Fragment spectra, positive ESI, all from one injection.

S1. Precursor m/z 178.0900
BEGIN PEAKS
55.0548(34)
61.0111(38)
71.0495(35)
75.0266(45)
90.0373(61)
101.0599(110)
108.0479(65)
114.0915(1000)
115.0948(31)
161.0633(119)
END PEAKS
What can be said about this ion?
Composition C7H16NO2S+; not identified further. Estimated probability 1.00. It comes off at 33 s.
Peaks:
m/z 75.0266 C3H7S+
m/z 90.0373 C3H8NS+
m/z 101.0599 C5H9O2+
m/z 108.0479 C3H10NOS+
m/z 114.0915 C6H12NO+
m/z 161.0633 C7H13O2S+

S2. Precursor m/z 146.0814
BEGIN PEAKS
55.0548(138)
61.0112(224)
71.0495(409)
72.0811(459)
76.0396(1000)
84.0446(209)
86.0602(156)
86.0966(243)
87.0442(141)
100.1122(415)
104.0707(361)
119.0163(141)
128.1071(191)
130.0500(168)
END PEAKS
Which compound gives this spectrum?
Ion C6H12NO3+, likely [M+H]+ of C6H11NO3; structure open. Class: Carboxylic acids and derivatives. Estimated probability 0.96. It comes off at 34 s.
Peaks:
m/z 55.0548 C4H7+
m/z 71.0495 C4H7O+
m/z 72.0811 C4H10N+
m/z 76.0396 C2H6NO2+
m/z 84.0446 C4H6NO+
m/z 86.0602 C4H8NO+
m/z 87.0442 C4H7O2+
m/z 104.0707 C4H10NO2+
m/z 130.0500 C5H8NO3+
Candidates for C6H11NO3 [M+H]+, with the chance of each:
N-butyrylglycine, CCCC(=O)NCC(=O)O, p=0.07
N-Isobutyrylglycine, CC(C)C(=O)NCC(=O)O, p=0.05
none of these, p=0.88

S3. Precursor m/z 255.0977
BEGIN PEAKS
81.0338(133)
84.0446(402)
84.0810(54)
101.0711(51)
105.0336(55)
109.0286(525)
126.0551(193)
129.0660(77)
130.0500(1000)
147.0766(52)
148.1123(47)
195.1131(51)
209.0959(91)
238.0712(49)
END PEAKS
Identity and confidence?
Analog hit: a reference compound | CC=CC=CC(=O)NC(CCC(N)=O)C(=O)O | [M+H]+ | delta +13.9793 | +O -H2. Ion C11H15N2O5+, neutral C11H14N2O5. Most simply CH2 oxidized to a carbonyl, position undetermined. Treat the relationship as a lead only. It comes off at 34 s.
Peaks:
m/z 81.0338 C5H5O+
m/z 84.0446 C4H6NO+
m/z 101.0711 C4H9N2O+
m/z 105.0336 C7H5O+
m/z 109.0286 C6H5O2+
m/z 126.0551 C6H8NO2+
m/z 129.0660 C5H9N2O2+
m/z 130.0500 C5H8NO3+
m/z 147.0766 C5H11N2O3+
m/z 238.0712 C11H12NO5+

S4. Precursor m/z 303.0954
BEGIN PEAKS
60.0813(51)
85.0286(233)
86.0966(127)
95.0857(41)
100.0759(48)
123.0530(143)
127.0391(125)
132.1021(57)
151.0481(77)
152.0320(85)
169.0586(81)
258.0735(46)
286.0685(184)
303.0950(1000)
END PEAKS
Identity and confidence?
Ion C13H16N2NaO5+, likely [M+Na]+ of C13H16N2O5; structure open. Class: Carboxylic acids and derivatives. Estimated probability 0.99. It comes off at 37 s.
Peaks:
m/z 60.0813 C3H10N+
m/z 85.0286 C4H5O2+
m/z 86.0966 C5H12N+
m/z 95.0857 C7H11+
m/z 100.0759 C5H10NO+
m/z 123.0530 C4H8N2NaO+
m/z 127.0391 C6H7O3+
m/z 151.0481 C5H8N2NaO2+
m/z 152.0320 C5H7NNaO3+
m/z 169.0586 C5H10N2NaO3+
m/z 258.0735 C12H13NNaO4+
m/z 286.0685 C13H13NNaO5+
m/z 303.0950 C13H16N2NaO5+ precursor
Candidates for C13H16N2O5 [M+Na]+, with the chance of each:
3-hydroxyphenylacetoylglutamine, NC(=O)CCC(NC(=O)Cc1cccc(O)c1)C(=O)O, p=0.13
NC(=O)CCC(NC(=O)Cc1ccc(O)cc1)C(=O)O (in silico), p=0.03
none of these, p=0.84

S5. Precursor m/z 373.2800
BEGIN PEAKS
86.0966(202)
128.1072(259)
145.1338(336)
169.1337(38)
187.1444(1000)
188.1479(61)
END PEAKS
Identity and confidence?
Composition C18H37N4O4+; not identified further. Estimated probability 1.00. It comes off at 40 s.
Peaks:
m/z 86.0966 C5H12N+
m/z 128.1072 C7H14NO+
m/z 145.1338 C7H17N2O+
m/z 187.1444 C9H19N2O2+

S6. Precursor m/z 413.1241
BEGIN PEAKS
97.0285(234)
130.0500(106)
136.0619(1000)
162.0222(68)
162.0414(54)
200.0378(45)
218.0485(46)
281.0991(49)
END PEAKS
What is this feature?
Ion C15H21N6O6S+, likely [M+H]+ of C15H20N6O6S; structure open. Estimated probability 0.99. It comes off at 41 s.
Peaks:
m/z 97.0285 C5H5O2+
m/z 130.0500 C5H8NO3+
m/z 136.0619 C5H6N5+
m/z 162.0222 C5H8NO3S+
m/z 162.0414 C6H4N5O+
m/z 200.0378 C8H10NO3S+
m/z 218.0485 C8H12NO4S+
m/z 281.0991 C10H13N6O4+
Candidates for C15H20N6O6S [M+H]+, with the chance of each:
CC(=O)NC(CSCC1OC(n2cnc3c(N)ncnc32)C(O)C1O)C(=O)O (in silico), p=0.22
none of these, p=0.78

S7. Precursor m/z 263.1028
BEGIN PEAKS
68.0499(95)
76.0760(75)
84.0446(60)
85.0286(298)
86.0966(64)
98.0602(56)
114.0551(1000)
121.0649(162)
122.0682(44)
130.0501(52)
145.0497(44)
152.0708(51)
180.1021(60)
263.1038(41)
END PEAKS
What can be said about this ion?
Composition C13H15N2O4+; not identified further. Estimated probability 0.98. It comes off at 46 s.
Peaks:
m/z 68.0499 C4H6N+
m/z 76.0760 C3H10NO+
m/z 84.0446 C4H6NO+
m/z 85.0286 C4H5O2+
m/z 98.0602 C5H8NO+
m/z 114.0551 C5H8NO2+
m/z 121.0649 C8H9O+
m/z 130.0501 C5H8NO3+
m/z 145.0497 C6H9O4+
m/z 152.0708 C8H10NO2+
m/z 180.1021 C10H14NO2+
m/z 263.1038 C13H15N2O4+ precursor

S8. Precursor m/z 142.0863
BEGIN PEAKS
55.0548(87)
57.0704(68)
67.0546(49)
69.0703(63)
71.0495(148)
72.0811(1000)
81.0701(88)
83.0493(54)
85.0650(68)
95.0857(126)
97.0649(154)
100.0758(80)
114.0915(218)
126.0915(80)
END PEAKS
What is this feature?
Composition C7H12NO2+; not identified further. Estimated probability 1.00. It comes off at 51 s.
Peaks:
m/z 55.0548 C4H7+
m/z 57.0704 C4H9+
m/z 67.0546 C5H7+
m/z 69.0703 C5H9+
m/z 71.0495 C4H7O+
m/z 72.0811 C4H10N+
m/z 81.0701 C6H9+
m/z 83.0493 C5H7O+
m/z 85.0650 C5H9O+
m/z 97.0649 C6H9O+
m/z 100.0758 C5H10NO+
m/z 114.0915 C6H12NO+

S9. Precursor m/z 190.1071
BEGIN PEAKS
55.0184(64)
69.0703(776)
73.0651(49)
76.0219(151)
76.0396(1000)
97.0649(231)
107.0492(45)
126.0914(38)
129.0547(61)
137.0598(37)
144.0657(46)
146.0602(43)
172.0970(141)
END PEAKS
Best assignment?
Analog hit: 3-hydroxynonanoyl glycine | CCCCCCC(O)CC(=O)NCC(=O)O | [M+H]+ | delta -42.0470 | -C3H6. Formula C8H15NO4, [M+H]+. The formula is firmer than the structure. It comes off at 53 s.
Peaks:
m/z 55.0184 C3H3O+
m/z 69.0703 C5H9+
m/z 76.0396 C2H6NO2+
m/z 97.0649 C6H9O+
m/z 126.0914 C7H12NO+
m/z 172.0970 C8H14NO3+

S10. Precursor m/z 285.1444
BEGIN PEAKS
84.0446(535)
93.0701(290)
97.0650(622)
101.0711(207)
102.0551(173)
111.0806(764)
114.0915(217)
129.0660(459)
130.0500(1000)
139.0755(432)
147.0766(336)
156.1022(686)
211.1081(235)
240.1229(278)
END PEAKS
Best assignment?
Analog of FA 9:2 amide of glutamine; mass difference +1.9793, +O -CH2. Ion C13H21N2O5+, neutral C13H20N2O5. The scaffold is a hypothesis. It comes off at 57 s.
Peaks:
m/z 84.0446 C4H6NO+
m/z 93.0701 C7H9+
m/z 97.0650 C6H9O+
m/z 101.0711 C4H9N2O+
m/z 111.0806 C7H11O+
m/z 129.0660 C5H9N2O2+
m/z 130.0500 C5H8NO3+
m/z 139.0755 C8H11O2+
m/z 147.0766 C5H11N2O3+
m/z 156.1022 C8H14NO2+
m/z 240.1229 C12H18NO4+

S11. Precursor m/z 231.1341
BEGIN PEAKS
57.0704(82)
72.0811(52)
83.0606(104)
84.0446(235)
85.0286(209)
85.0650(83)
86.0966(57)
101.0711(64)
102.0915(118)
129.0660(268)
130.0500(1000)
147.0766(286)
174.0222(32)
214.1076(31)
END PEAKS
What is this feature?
Ion C10H19N2O4+, likely [M+H]+ of C10H18N2O4; structure open. Class: Carboxylic acids and derivatives. Estimated probability 0.96. It comes off at 64 s.
Peaks:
m/z 57.0704 C4H9+
m/z 72.0811 C4H10N+
m/z 83.0606 C4H7N2+
m/z 84.0446 C4H6NO+
m/z 85.0286 C4H5O2+
m/z 85.0650 C5H9O+
m/z 86.0966 C5H12N+
m/z 101.0711 C4H9N2O+
m/z 102.0915 C5H12NO+
m/z 129.0660 C5H9N2O2+
m/z 130.0500 C5H8NO3+
m/z 147.0766 C5H11N2O3+
Candidates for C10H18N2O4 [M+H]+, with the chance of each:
valerylglutamine, CCCCC(=O)NC(CCC(N)=O)C(=O)O, p=0.21
isovalerylglutamine, CC(C)CC(=O)NC(CCC(N)=O)C(=O)O, p=0.06
none of these, p=0.73

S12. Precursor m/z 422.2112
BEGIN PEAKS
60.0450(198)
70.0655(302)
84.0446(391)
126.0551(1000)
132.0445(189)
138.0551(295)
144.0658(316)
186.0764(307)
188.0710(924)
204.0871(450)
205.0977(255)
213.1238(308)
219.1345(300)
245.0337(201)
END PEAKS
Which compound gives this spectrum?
Ion C17H32N3O9+, likely [M+H]+ of C17H31N3O9; structure open. Estimated probability 0.96. It comes off at 66 s.
Peaks:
m/z 60.0450 C2H6NO+
m/z 70.0655 C4H8N+
m/z 84.0446 C4H6NO+
m/z 126.0551 C6H8NO2+
m/z 132.0445 C8H6NO+
m/z 138.0551 C7H8NO2+
m/z 144.0658 C6H10NO3+
m/z 186.0764 C8H12NO4+
m/z 188.0710 C11H10NO2+
m/z 204.0871 C8H14NO5+
m/z 205.0977 C11H13N2O2+
m/z 213.1238 C10H17N2O3+
m/z 219.1345 C9H19N2O4+
Candidates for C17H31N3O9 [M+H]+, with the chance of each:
CC(=O)NC1C(OCC(N)C(=O)NC(CC(C)C)C(=O)O)OC(CO)C(O)C1O (in silico), p=0.06
CCC(C)C(NC(=O)C(N)COC1OC(CO)C(O)C(O)C1NC(C)=O)C(=O)O (in silico), p=0.04
none of these, p=0.90

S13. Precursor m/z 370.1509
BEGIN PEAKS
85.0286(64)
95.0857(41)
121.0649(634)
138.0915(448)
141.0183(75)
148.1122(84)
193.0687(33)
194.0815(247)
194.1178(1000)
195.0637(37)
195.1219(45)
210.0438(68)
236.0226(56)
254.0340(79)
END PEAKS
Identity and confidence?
Ion C17H24NO8+, likely [M+H]+ of C17H23NO8; structure open. Class: Organooxygen compounds. Estimated probability 0.97. It comes off at 74 s.
Peaks:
m/z 85.0286 C4H5O2+
m/z 95.0857 C7H11+
m/z 121.0649 C8H9O+
m/z 138.0915 C8H12NO+
m/z 141.0183 C6H5O4+
m/z 148.1122 C10H14N+
m/z 194.0815 C10H12NO3+
m/z 194.1178 C11H16NO2+
Candidates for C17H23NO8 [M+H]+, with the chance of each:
CCC(=O)NCCc1ccc(OC2OC(C(=O)O)C(O)C(O)C2O)cc1 (in silico), p=0.22
none of these, p=0.78

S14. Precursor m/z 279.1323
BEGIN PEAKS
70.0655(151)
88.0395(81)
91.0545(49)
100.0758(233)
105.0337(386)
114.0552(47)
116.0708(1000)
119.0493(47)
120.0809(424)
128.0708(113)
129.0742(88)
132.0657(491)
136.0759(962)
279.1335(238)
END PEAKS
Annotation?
Best ion formula, uncertain: C14H19N2O4+. Estimated probability 0.69. It comes off at 77 s.
Peaks:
m/z 70.0655 C4H8N+
m/z 88.0395 C3H6NO2+
m/z 91.0545 C7H7+
m/z 100.0758 C5H10NO+
m/z 105.0337 C7H5O+
m/z 114.0552 C5H8NO2+
m/z 116.0708 C5H10NO2+
m/z 119.0493 C8H7O+
m/z 120.0809 C8H10N+
m/z 128.0708 C6H10NO2+
m/z 132.0657 C5H10NO3+
m/z 136.0759 C8H10NO+
m/z 279.1335 C14H19N2O4+ precursor
Candidates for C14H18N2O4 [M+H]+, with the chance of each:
NC(Cc1ccccc1)C(=O)N1CC(O)CC1C(=O)O, p=0.30
none of these, p=0.70

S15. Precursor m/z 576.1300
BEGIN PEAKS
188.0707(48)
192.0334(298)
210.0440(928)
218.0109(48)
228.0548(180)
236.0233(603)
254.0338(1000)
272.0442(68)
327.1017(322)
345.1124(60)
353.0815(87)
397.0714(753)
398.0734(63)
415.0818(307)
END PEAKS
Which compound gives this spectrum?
Unassigned. It comes off at 82 s.

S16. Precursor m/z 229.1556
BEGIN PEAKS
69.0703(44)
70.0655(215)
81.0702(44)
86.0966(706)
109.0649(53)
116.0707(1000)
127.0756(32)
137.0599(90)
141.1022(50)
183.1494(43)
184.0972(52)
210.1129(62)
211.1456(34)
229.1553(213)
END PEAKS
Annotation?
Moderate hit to H-Ile-Pro-OH, CCC(C)C(N)C(=O)N1CCCC1C(=O)O; C11H20N2O3 as [M+H]+. The formula is firmer than the structure. Ambiguous: Leucylproline (CC(C)CC(N)C(=O)N1CCCC1C(=O)O) fits too. It comes off at 82 s.
Peaks:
m/z 69.0703 C5H9+
m/z 70.0655 C4H8N+
m/z 86.0966 C5H12N+
m/z 116.0707 C5H10NO2+
m/z 229.1553 C11H21N2O3+ precursor

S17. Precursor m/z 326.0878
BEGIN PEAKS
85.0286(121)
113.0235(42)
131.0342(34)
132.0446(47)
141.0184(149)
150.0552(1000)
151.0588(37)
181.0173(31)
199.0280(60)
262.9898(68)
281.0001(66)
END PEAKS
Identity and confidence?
Ion C14H16NO8+, likely [M+H]+ of C14H15NO8; structure open. Class: Organooxygen compounds. Estimated probability 0.95. It comes off at 82 s.
Peaks:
m/z 85.0286 C4H5O2+
m/z 113.0235 C5H5O3+
m/z 132.0446 C8H6NO+
m/z 141.0184 C6H5O4+
m/z 150.0552 C8H8NO2+

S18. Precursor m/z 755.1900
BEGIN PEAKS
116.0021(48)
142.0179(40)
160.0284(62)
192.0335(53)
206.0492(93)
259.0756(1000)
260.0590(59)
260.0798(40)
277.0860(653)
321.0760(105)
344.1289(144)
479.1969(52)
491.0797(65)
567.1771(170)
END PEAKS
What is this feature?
Unassigned. It comes off at 90 s.

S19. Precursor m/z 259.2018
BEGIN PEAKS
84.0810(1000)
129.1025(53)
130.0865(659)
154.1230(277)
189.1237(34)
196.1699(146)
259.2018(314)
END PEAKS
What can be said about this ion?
Composition C13H27N2O3+; not identified further. Class: Carboxylic acids and derivatives. Estimated probability 1.00. It comes off at 96 s.
Peaks:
m/z 84.0810 C5H10N+
m/z 129.1025 C6H13N2O+
m/z 130.0865 C6H12NO2+
m/z 154.1230 C9H16NO+
m/z 196.1699 C12H22NO+
m/z 259.2018 C13H27N2O3+ precursor

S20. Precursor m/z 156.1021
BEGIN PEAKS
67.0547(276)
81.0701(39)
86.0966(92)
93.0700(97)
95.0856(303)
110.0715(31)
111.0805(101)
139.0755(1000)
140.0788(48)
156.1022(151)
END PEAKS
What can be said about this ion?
Level 3: related to the [M+H-H2O]+ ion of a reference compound, CC1CCC(CN)(CC(=O)O)C1, with +O -CH2 (+1.9793 Da). That gives C8H14NO2+. Treat the relationship as a lead only. It comes off at 109 s.
Peaks:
m/z 67.0547 C5H7+
m/z 81.0701 C6H9+
m/z 93.0700 C7H9+
m/z 95.0856 C7H11+
m/z 111.0805 C7H11O+
m/z 139.0755 C8H11O2+
m/z 156.1022 C8H14NO2+ precursor

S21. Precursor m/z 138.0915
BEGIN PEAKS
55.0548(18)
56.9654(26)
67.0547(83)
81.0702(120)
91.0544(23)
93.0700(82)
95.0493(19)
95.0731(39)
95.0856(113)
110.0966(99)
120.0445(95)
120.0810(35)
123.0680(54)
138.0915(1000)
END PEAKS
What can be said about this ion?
Composition C8H12NO+; not identified further. Estimated probability 1.00. It comes off at 110 s.
Peaks:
m/z 55.0548 C4H7+
m/z 67.0547 C5H7+
m/z 81.0702 C6H9+
m/z 91.0544 C7H7+
m/z 93.0700 C7H9+
m/z 95.0493 C6H7O+
m/z 95.0856 C7H11+
m/z 110.0966 C7H12N+
m/z 120.0810 C8H10N+
m/z 123.0680 C7H9NO+•
m/z 138.0915 C8H12NO+ precursor

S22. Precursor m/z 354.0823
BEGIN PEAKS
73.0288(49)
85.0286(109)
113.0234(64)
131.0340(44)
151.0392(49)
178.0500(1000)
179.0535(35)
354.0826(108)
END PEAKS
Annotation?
Composition C15H16NO9+; not identified further. Class: Organooxygen compounds. Estimated probability 0.95. It comes off at 112 s.
Peaks:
m/z 73.0288 C3H5O2+
m/z 85.0286 C4H5O2+
m/z 113.0234 C5H5O3+
m/z 131.0340 C5H7O4+
m/z 151.0392 C8H7O3+
m/z 178.0500 C9H8NO3+
m/z 354.0826 C15H16NO9+ precursor

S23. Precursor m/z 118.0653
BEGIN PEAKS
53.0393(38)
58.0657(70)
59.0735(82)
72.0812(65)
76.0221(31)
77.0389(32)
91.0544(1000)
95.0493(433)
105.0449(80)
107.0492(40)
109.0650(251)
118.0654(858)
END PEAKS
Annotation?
Composition C8H8N+; not identified further. Estimated probability 1.00. It comes off at 113 s.
Peaks:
m/z 91.0544 C7H7+
m/z 118.0654 C8H8N+ precursor

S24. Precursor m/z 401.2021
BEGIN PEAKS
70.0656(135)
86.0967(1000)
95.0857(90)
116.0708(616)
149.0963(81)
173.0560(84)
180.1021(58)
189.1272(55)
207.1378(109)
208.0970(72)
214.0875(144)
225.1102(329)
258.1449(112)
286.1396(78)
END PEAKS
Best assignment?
Ion C17H29N4O7+, likely [M+H]+ of C17H28N4O7; structure open. Estimated probability 0.98. It comes off at 113 s.
Peaks:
m/z 70.0656 C4H8N+
m/z 86.0967 C5H12N+
m/z 95.0857 C7H11+
m/z 116.0708 C5H10NO2+
m/z 149.0963 C10H13O+
m/z 173.0560 C6H9N2O4+
m/z 180.1021 C10H14NO2+
m/z 189.1272 C13H17O+
m/z 207.1378 C13H19O2+
m/z 208.0970 C11H14NO3+
m/z 214.0875 C13H12NO2+
m/z 225.1102 C10H15N3O3+•
m/z 258.1449 C11H20N3O4+
m/z 286.1396 C12H20N3O5+

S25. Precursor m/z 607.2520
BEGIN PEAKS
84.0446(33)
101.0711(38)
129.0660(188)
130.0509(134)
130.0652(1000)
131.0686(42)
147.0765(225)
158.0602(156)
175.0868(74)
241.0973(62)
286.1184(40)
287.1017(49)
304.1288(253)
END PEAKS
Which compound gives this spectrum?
Composition C30H35N6O8+; not identified further. Estimated probability 0.99. It comes off at 117 s.
Peaks:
m/z 129.0660 C5H9N2O2+
m/z 130.0509 C5H8NO3+
m/z 130.0652 C9H8N+
m/z 147.0765 C5H11N2O3+
m/z 158.0602 C10H8NO+
m/z 175.0868 C10H11N2O+
m/z 241.0973 C14H13N2O2+
m/z 304.1288 C15H18N3O4+
Candidates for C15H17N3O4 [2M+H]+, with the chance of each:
indol-3-ylacetylglutamine, NC(=O)CCC(NC(=O)Cc1c[nH]c2ccccc12)C(=O)O, p=0.30
NC(=O)CCC(NC(=O)Cc1cc2ccccc2[nH]1)C(=O)O, p=0.10
none of these, p=0.60

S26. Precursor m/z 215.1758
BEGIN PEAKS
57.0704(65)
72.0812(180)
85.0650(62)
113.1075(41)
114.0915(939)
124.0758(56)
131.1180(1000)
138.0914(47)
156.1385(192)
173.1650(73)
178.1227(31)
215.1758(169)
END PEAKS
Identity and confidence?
Ion C11H23N2O2+, likely [M+H]+ of C11H22N2O2; structure open. Estimated probability 0.96. It comes off at 122 s.
Peaks:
m/z 57.0704 C4H9+
m/z 72.0812 C4H10N+
m/z 85.0650 C5H9O+
m/z 113.1075 C6H13N2+
m/z 114.0915 C6H12NO+
m/z 131.1180 C6H15N2O+
m/z 138.0914 C8H12NO+
m/z 156.1385 C9H18NO+
m/z 173.1650 C9H21N2O+
m/z 215.1758 C11H23N2O2+ precursor

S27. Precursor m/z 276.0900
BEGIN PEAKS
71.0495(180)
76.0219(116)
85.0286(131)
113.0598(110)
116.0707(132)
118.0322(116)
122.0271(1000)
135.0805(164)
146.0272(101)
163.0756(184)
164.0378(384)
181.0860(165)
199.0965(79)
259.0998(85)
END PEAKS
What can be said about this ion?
Ion C11H18NO5S+, likely [M+H]+ of C11H17NO5S; structure open. Estimated probability 0.95. It comes off at 123 s.
Peaks:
m/z 71.0495 C4H7O+
m/z 76.0219 C2H6NS+
m/z 85.0286 C4H5O2+
m/z 113.0598 C6H9O2+
m/z 116.0707 C5H10NO2+
m/z 118.0322 C4H8NOS+
m/z 122.0271 C3H8NO2S+
m/z 135.0805 C9H11O+
m/z 146.0272 C5H8NO2S+
m/z 163.0756 C10H11O2+
m/z 164.0378 C5H10NO3S+
m/z 181.0860 C10H13O3+
m/z 199.0965 C10H15O4+
Candidates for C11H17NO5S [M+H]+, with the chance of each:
CC=CC(CC(=O)O)SCC(NC(C)=O)C(=O)O (in silico), p=0.17
6-[(2S)-2-acetamido-2-carboxyethyl]sulfanylhex-3-enoic acid, CC(=O)NC(CSCCC=CCC(=O)O)C(=O)O, p=0.05
none of these, p=0.78

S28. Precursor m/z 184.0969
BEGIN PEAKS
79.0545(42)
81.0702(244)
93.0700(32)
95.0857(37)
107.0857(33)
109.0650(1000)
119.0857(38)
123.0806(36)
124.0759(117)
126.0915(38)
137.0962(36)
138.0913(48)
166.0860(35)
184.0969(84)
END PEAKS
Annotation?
Ion C9H14NO3+, likely [M+H]+ of C9H13NO3; structure open. Class: Carboxylic acids and derivatives. Estimated probability 0.70. It comes off at 124 s.
Peaks:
m/z 79.0545 C6H7+
m/z 81.0702 C6H9+
m/z 109.0650 C7H9O+
m/z 124.0759 C7H10NO+
m/z 138.0913 C8H12NO+
m/z 184.0969 C9H14NO3+ precursor

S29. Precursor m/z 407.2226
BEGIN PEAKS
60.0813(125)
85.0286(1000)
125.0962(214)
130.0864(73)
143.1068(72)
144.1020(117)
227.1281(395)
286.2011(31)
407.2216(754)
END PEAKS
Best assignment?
Ion C18H35N2O6S+, likely [M+H]+ of C18H34N2O6S; structure open. Estimated probability 0.92. It comes off at 125 s.
Peaks:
m/z 60.0813 C3H10N+
m/z 85.0286 C4H5O2+
m/z 125.0962 C8H13O+
m/z 130.0864 C6H12NO2+
m/z 143.1068 C8H15O2+
m/z 144.1020 C7H14NO2+
m/z 227.1281 C12H19O4+
m/z 407.2216 C18H35N2O6S+ precursor
Candidates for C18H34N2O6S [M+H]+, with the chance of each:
CCCCCC(CC(=O)OC(CC(=O)[O-])C[N+](C)(C)C)SCC(N)C(=O)O (in silico), p=0.19
none of these, p=0.81

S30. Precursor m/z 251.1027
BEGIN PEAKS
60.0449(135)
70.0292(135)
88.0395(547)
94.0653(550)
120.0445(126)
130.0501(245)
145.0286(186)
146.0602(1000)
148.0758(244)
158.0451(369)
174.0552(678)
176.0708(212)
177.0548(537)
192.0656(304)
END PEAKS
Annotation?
[M+H]+ of C12H14N2O4; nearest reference CC(=O)NC(CC(=O)c1ccccc1N)C(=O)O, or a close isomer. It comes off at 127 s.
Peaks:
m/z 60.0449 C2H6NO+
m/z 70.0292 C3H4NO+
m/z 88.0395 C3H6NO2+
m/z 94.0653 C6H8N+
m/z 120.0445 C7H6NO+
m/z 130.0501 C5H8NO3+
m/z 146.0602 C9H8NO+
m/z 158.0451 C6H8NO4+
m/z 174.0552 C10H8NO2+
m/z 192.0656 C10H10NO3+

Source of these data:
Organism: Homo sapiens
Acquired on: Q Exactive
Extract: methanol
Method: C18 positive ESI, Q Exactive
Clinical group: healthy
Material: urine
Study: Amerindians UrbanizationGradient
Tags: feces, urine, skin, urban
